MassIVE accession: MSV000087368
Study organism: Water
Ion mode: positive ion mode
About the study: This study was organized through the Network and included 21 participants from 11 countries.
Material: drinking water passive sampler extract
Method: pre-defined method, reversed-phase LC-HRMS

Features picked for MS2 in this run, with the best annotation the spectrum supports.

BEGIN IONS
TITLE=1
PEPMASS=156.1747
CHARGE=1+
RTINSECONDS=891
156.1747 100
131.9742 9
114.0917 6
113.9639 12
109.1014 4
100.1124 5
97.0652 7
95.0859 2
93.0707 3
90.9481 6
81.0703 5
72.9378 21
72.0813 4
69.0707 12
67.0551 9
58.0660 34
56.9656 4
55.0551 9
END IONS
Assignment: Composition C10H22N+; not identified further. (p = 0.90).
Annotated peaks: 55.0551: C4H7+; 58.0660: C3H8N+ (loss of C7H14); 67.0551: C5H7+ (loss of C5H15N); 69.0707: C5H9+ (loss of C5H13N); 72.0813: C4H10N+ (loss of C6H12); 81.0703: C6H9+ (loss of C4H13N); 100.1124: C6H14N+ (loss of C4H8); 156.1747: C10H22N+ precursor

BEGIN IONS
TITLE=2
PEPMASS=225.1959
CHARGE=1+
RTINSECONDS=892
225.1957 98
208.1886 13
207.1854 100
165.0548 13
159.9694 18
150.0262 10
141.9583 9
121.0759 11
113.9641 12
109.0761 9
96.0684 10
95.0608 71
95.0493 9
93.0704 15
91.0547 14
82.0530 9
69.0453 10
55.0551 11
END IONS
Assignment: Likely formula C13H24N2O ([M+H]+, ion C13H25N2O+). (p = 0.87).
Annotated peaks: 55.0551: C4H7+; 69.0453: C3H5N2+; 91.0547: C7H7+; 93.0704: C7H9+; 95.0493: C6H7O+; 95.0608: C5H7N2+; 109.0761: C6H9N2+; 121.0759: C7H9N2+; 207.1854: C13H23N2+ (loss of H2O); 225.1957: C13H25N2O+ precursor
Structure candidates for C13H24N2O [M+H]+, most likely first: 1-(1H-imidazol-2-yl)decan-1-ol, CCCCCCCCCC(O)c1ncc[nH]1: 0.10; 1-(1H-imidazol-2-yl)decan-2-ol, CCCCCCCCC(O)Cc1ncc[nH]1: 0.05; something else: 0.85

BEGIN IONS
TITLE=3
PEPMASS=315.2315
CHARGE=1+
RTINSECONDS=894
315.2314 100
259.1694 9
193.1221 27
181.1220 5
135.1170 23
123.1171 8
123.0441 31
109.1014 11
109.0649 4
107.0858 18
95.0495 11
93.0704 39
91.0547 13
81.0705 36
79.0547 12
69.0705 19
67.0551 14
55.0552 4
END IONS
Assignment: Likely formula C21H30O2 ([M+H]+, ion C21H31O2+). (p = 0.97).
Annotated peaks: 55.0552: C4H7+; 67.0551: C5H7+; 69.0705: C5H9+; 79.0547: C6H7+; 81.0705: C6H9+; 91.0547: C7H7+; 93.0704: C7H9+; 95.0495: C6H7O+; 107.0858: C8H11+; 109.0649: C7H9O+; 109.1014: C8H13+; 123.0441: C7H7O2+; 123.1171: C9H15+; 135.1170: C10H15+; 181.1220: C11H17O2+; 193.1221: C12H17O2+; 259.1694: C17H23O2+ (loss of C4H8); 315.2314: C21H31O2+ precursor
Structure candidates for C21H30O2 [M+H]+, most likely first: delta9-Tetrahydrocannabinol, CCCCCc1cc(O)c2c(c1)OC(C)(C)C1CCC(C)=CC21: 0.16; Cannabidiol, C=C(C)C1CCC(C)=CC1c1c(O)cc(CCCCC)cc1O: 0.14; C=C(C)C1CC(C)C=CC1c1c(O)cc(CCCCC)cc1O: 0.04; C=C(C)C1CCC=C(C)C1c1c(O)cc(CCCCC)cc1O: 0.04; something else: 0.62

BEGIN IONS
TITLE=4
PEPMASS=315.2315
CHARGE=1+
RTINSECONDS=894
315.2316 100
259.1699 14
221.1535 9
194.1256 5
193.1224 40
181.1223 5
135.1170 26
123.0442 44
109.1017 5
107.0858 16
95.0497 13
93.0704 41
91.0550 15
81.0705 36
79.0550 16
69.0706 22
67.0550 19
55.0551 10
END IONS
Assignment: Likely formula C21H30O2 ([M+H]+, ion C21H31O2+). (p = 0.97).
Annotated peaks: 55.0551: C4H7+; 67.0550: C5H7+; 69.0706: C5H9+; 79.0550: C6H7+; 81.0705: C6H9+; 91.0550: C7H7+; 93.0704: C7H9+; 95.0497: C6H7O+; 107.0858: C8H11+; 109.1017: C8H13+; 123.0442: C7H7O2+; 135.1170: C10H15+; 181.1223: C11H17O2+; 193.1224: C12H17O2+; 221.1535: C14H21O2+ (loss of C7H10); 259.1699: C17H23O2+ (loss of C4H8); 315.2316: C21H31O2+ precursor
Structure candidates for C21H30O2 [M+H]+, most likely first: delta9-Tetrahydrocannabinol, CCCCCc1cc(O)c2c(c1)OC(C)(C)C1CCC(C)=CC21: 0.16; Cannabidiol, C=C(C)C1CCC(C)=CC1c1c(O)cc(CCCCC)cc1O: 0.14; C=C(C)C1CC(C)C=CC1c1c(O)cc(CCCCC)cc1O: 0.04; C=C(C)C1CCC=C(C)C1c1c(O)cc(CCCCC)cc1O: 0.04; something else: 0.62

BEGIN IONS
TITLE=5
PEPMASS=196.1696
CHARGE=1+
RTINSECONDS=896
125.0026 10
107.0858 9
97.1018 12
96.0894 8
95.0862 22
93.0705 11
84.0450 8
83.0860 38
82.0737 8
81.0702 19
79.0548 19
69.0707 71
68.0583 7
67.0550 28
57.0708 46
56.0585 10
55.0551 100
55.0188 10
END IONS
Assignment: Composition C12H22NO+; not identified further. (p = 1.00).
Annotated peaks: 55.0188: C3H3O+; 55.0551: C4H7+; 57.0708: C4H9+; 67.0550: C5H7+; 69.0707: C5H9+; 79.0548: C6H7+; 81.0702: C6H9+; 83.0860: C6H11+; 84.0450: C4H6NO+; 93.0705: C7H9+; 95.0862: C7H11+; 97.1018: C7H13+ (loss of C5H9NO); 107.0858: C8H11+ (loss of C4H11NO)

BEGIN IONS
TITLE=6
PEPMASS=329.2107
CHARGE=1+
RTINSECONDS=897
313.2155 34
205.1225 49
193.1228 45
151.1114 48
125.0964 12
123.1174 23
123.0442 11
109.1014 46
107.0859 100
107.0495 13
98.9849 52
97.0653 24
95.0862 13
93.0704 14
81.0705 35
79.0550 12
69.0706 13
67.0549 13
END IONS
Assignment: Composition C21H29O3+; not identified further. (p = 0.98).
Annotated peaks: 67.0549: C5H7+; 69.0706: C5H9+; 79.0550: C6H7+; 81.0705: C6H9+; 93.0704: C7H9+; 95.0862: C7H11+; 97.0653: C6H9O+; 107.0495: C7H7O+; 107.0859: C8H11+; 109.1014: C8H13+; 123.0442: C7H7O2+; 123.1174: C9H15+; 125.0964: C8H13O+; 151.1114: C10H15O+; 193.1228: C12H17O2+; 205.1225: C13H17O2+

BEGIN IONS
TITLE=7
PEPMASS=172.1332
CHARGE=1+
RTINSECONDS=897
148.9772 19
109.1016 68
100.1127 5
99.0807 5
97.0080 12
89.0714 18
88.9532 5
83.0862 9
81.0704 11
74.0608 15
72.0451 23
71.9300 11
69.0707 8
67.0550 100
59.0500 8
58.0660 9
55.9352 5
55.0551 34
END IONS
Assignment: Composition C9H18NO2+; not identified further. (p = 1.00).
Annotated peaks: 55.0551: C4H7+; 59.0500: C3H7O+; 67.0550: C5H7+; 69.0707: C5H9+; 81.0704: C6H9+ (loss of C3H9NO2); 83.0862: C6H11+ (loss of C3H7NO2); 99.0807: C6H11O+ (loss of C3H7NO); 109.1016: C8H13+ (loss of CH5NO2)

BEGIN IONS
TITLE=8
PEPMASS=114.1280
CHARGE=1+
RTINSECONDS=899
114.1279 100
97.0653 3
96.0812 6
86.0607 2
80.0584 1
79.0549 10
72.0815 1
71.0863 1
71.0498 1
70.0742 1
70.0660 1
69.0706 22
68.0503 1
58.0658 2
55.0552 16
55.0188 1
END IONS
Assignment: Composition C7H16N+; not identified further. (p = 1.00).
Annotated peaks: 55.0552: C4H7+ (loss of C3H9N); 58.0658: C3H8N+ (loss of C4H8); 69.0706: C5H9+ (loss of C2H7N); 114.1279: C7H16N+ precursor

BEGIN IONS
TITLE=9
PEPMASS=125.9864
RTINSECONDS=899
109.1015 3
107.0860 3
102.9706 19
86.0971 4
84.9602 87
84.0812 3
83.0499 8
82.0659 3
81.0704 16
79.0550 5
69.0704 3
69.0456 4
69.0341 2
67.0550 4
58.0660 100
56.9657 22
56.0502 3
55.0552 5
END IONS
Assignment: Unassigned.

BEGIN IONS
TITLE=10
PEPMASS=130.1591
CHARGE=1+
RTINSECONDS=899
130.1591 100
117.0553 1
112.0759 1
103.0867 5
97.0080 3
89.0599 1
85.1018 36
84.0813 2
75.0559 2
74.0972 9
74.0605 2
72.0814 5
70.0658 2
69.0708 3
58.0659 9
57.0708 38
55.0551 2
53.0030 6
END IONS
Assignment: Composition C8H20N+; not identified further. Likely class: Organonitrogen compounds. (p = 0.97).
Annotated peaks: 55.0551: C4H7+ (loss of C4H13N); 57.0708: C4H9+ (loss of C4H11N); 58.0659: C3H8N+ (loss of C5H12); 69.0708: C5H9+ (loss of C3H11N); 72.0814: C4H10N+ (loss of C4H10); 74.0972: C4H12N+ (loss of C4H8); 85.1018: C6H13+ (loss of C2H7N); 130.1591: C8H20N+ precursor
